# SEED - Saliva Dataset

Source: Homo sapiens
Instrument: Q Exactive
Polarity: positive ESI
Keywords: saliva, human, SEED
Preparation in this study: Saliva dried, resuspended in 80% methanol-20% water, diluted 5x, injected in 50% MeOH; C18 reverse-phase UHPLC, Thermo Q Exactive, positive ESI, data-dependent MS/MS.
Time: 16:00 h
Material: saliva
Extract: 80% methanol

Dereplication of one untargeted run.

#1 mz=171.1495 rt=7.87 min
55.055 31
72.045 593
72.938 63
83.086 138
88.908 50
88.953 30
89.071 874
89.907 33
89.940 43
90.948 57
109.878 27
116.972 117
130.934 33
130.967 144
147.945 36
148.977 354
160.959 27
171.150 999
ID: C9H19N2O+; most likely C9H18N2O as [M+H]+. No structure assigned.
Peak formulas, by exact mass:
  171.150 = precursor
  89.071 = C3H9N2O+ (C6H10 lost)
  83.086 = C6H11+ (C3H8N2O lost)
  72.045 = C3H6NO+ (C6H13N lost)
Candidates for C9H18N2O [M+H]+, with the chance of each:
  0.47 3-Cyclohexyl-1,1-dimethylurea, CN(C)C(=O)NC1CCCCC1
  0.53 not listed

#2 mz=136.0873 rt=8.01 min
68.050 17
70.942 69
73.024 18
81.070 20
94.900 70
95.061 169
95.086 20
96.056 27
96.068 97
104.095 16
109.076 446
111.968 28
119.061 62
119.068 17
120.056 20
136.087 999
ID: The ion is C7H10N3+.
Peak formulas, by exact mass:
  136.087 = precursor
  120.056 = C6H6N3+ (CH4 lost)
  119.061 = C7H7N2+ (NH3 lost)
  109.076 = C6H9N2+ (HCN lost)
  96.056 = C4H6N3+ (C3H4 lost)
  95.061 = C5H7N2+ (C2H3N lost)
  81.070 = C6H9+ (CHN3 lost)

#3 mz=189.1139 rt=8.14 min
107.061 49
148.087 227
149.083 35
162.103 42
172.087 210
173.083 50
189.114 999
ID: The ion is C10H13N4+.
Peak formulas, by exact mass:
  189.114 = precursor
  173.083 = C9H9N4+ (CH4 lost)
  172.087 = C10H10N3+ (NH3 lost)
  162.103 = C9H12N3+ (HCN lost)
  149.083 = C7H9N4+ (C3H4 lost)
  148.087 = C8H10N3+ (C2H3N lost)
  107.061 = C6H7N2+ (C4H6N2 lost)

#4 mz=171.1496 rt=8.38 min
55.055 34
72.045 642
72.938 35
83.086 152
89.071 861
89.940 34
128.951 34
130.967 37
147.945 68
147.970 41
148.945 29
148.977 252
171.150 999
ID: C9H19N2O+; most likely C9H18N2O as [M+H]+. No structure assigned.
Peak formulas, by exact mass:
  171.150 = precursor
  89.071 = C3H9N2O+ (C6H10 lost)
  83.086 = C6H11+ (C3H8N2O lost)
  72.045 = C3H6NO+ (C6H13N lost)
Candidates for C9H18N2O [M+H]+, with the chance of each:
  0.47 3-Cyclohexyl-1,1-dimethylurea, CN(C)C(=O)NC1CCCCC1
  0.53 not listed

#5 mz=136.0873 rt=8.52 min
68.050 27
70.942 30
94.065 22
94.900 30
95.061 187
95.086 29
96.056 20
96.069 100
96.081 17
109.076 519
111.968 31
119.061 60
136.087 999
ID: The ion is C7H10N3+.
Peak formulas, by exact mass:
  136.087 = precursor
  119.061 = C7H7N2+ (NH3 lost)
  109.076 = C6H9N2+ (HCN lost)
  95.061 = C5H7N2+ (C2H3N lost)
  94.065 = C6H8N+ (CH2N2 lost)
  68.050 = C4H6N+ (C3H4N2 lost)

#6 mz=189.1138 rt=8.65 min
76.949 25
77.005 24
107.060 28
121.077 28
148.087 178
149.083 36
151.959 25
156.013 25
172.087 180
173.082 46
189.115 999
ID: The ion is C10H13N4+.
Peak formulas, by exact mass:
  189.115 = precursor
  173.082 = C9H9N4+ (CH4 lost)
  172.087 = C10H10N3+ (NH3 lost)
  149.083 = C7H9N4+ (C3H4 lost)
  148.087 = C8H10N3+ (C2H3N lost)
  121.077 = C7H9N2+ (C3H4N2 lost)
  107.060 = C6H7N2+ (C4H6N2 lost)

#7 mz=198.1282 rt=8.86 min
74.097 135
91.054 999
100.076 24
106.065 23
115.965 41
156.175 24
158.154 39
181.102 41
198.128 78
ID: The ion is C14H16N+. Class: Benzene and substituted derivatives.
Peak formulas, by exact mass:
  198.128 = precursor
  181.102 = C14H13+ (NH3 lost)
  91.054 = C7H7+

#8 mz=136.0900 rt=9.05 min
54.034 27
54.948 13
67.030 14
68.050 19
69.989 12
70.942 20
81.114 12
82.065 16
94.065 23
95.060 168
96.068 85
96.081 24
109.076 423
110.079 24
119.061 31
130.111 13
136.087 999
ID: The ion is C7H10N3+.
Peak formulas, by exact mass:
  136.087 = precursor
  119.061 = C7H7N2+ (NH3 lost)
  109.076 = C6H9N2+ (HCN lost)
  96.081 = C6H10N+ (CN2 lost)
  95.060 = C5H7N2+ (C2H3N lost)
  94.065 = C6H8N+ (CH2N2 lost)
  68.050 = C4H6N+ (C3H4N2 lost)
  54.034 = C3H4N+ (C4H6N2 lost)

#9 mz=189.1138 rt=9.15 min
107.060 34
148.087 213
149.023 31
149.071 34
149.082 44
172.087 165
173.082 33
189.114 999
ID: The ion is C10H13N4+.
Peak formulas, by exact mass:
  189.114 = precursor
  173.082 = C9H9N4+ (CH4 lost)
  172.087 = C10H10N3+ (NH3 lost)
  149.082 = C7H9N4+ (C3H4 lost)
  148.087 = C8H10N3+ (C2H3N lost)
  107.060 = C6H7N2+ (C4H6N2 lost)

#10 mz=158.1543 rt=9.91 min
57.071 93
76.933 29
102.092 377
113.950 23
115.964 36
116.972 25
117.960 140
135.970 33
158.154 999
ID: C9H20NO+; most likely C9H19NO as [M+H]+. No structure assigned.
Peak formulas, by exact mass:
  158.154 = precursor
  102.092 = C5H12NO+ (C4H8 lost)
  57.071 = C4H9+

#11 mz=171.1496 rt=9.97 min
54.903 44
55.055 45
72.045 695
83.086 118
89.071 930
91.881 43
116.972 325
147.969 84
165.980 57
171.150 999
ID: C9H19N2O+; most likely C9H18N2O as [M+H]+. No structure assigned.
Peak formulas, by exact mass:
  171.150 = precursor
  89.071 = C3H9N2O+ (C6H10 lost)
  83.086 = C6H11+ (C3H8N2O lost)
  72.045 = C3H6NO+ (C6H13N lost)
  55.055 = C4H7+
Candidates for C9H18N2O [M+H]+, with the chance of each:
  0.29 3-Cyclohexyl-1,1-dimethylurea, CN(C)C(=O)NC1CCCCC1
  0.71 not listed

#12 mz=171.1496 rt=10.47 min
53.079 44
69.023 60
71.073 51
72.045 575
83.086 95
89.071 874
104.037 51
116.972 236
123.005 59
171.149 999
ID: C9H19N2O+; most likely C9H18N2O as [M+H]+. No structure assigned.
Peak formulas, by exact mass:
  171.149 = precursor
  89.071 = C3H9N2O+ (C6H10 lost)
  83.086 = C6H11+ (C3H8N2O lost)
  72.045 = C3H6NO+ (C6H13N lost)
Candidates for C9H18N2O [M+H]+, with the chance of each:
  0.28 3-Cyclohexyl-1,1-dimethylurea, CN(C)C(=O)NC1CCCCC1
  0.72 not listed

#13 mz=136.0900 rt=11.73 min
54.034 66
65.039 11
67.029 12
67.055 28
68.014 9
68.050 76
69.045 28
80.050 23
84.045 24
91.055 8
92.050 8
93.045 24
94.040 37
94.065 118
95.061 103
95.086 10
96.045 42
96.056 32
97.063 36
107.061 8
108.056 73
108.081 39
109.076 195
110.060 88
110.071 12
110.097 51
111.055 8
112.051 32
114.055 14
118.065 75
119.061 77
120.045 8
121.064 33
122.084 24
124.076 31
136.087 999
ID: The ion is C7H10N3+.
Peak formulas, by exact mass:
  136.087 = precursor
  121.064 = C6H7N3+•
  119.061 = C7H7N2+ (NH3 lost)
  110.071 = C5H8N3+ (C2H2 lost)
  109.076 = C6H9N2+ (HCN lost)
  108.056 = C5H6N3+ (C2H4 lost)
  107.061 = C6H7N2+ (CH3N lost)
  96.056 = C4H6N3+ (C3H4 lost)
  95.061 = C5H7N2+ (C2H3N lost)
  94.065 = C6H8N+ (CH2N2 lost)
  94.040 = C4H4N3+ (C3H6 lost)
  93.045 = C5H5N2+ (C2H5N lost)
  80.050 = C5H6N+ (C2H4N2 lost)
  69.045 = C3H5N2+ (C4H5N lost)
  68.050 = C4H6N+ (C3H4N2 lost)
  67.055 = C5H7+ (C2H3N3 lost)
  67.029 = C3H3N2+ (C4H7N lost)
  65.039 = C5H5+ (C2H5N3 lost)
  54.034 = C3H4N+ (C4H6N2 lost)

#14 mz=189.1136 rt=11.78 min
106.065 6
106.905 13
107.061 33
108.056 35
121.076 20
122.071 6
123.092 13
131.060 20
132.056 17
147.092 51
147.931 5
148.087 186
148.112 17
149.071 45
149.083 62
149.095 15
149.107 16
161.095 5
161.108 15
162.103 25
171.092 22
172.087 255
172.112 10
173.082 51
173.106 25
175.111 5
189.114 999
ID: The ion is C10H13N4+. May be an in-source fragment.
Peak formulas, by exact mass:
  189.114 = precursor
  173.082 = C9H9N4+ (CH4 lost)
  172.087 = C10H10N3+ (NH3 lost)
  162.103 = C9H12N3+ (HCN lost)
  149.107 = C9H13N2+ (CN2 lost)
  149.083 = C7H9N4+ (C3H4 lost)
  148.087 = C8H10N3+ (C2H3N lost)
  147.092 = C9H11N2+ (CH2N2 lost)
  132.056 = C7H6N3+ (C3H7N lost)
  131.060 = C8H7N2+ (C2H6N2 lost)
  123.092 = C7H11N2+ (C3H2N2 lost)
  121.076 = C7H9N2+ (C3H4N2 lost)
  108.056 = C5H6N3+ (C5H7N lost)
  107.061 = C6H7N2+ (C4H6N2 lost)

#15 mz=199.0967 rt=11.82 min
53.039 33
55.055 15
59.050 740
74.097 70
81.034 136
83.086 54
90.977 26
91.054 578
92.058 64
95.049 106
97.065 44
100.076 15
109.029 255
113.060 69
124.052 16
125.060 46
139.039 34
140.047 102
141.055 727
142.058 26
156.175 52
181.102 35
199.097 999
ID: The ion is C10H15O4+.
Peak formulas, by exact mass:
  199.097 = precursor
  141.055 = C7H9O3+ (C3H6O lost)
  140.047 = C7H8O3+•
  139.039 = C7H7O3+ (C3H8O lost)
  125.060 = C7H9O2+ (C3H6O2 lost)
  113.060 = C6H9O2+ (C4H6O2 lost)
  109.029 = C6H5O2+ (C4H10O2 lost)
  97.065 = C6H9O+
  95.049 = C6H7O+
  91.054 = C7H7+
  83.086 = C6H11+
  81.034 = C5H5O+
  59.050 = C3H7O+
  53.039 = C4H5+
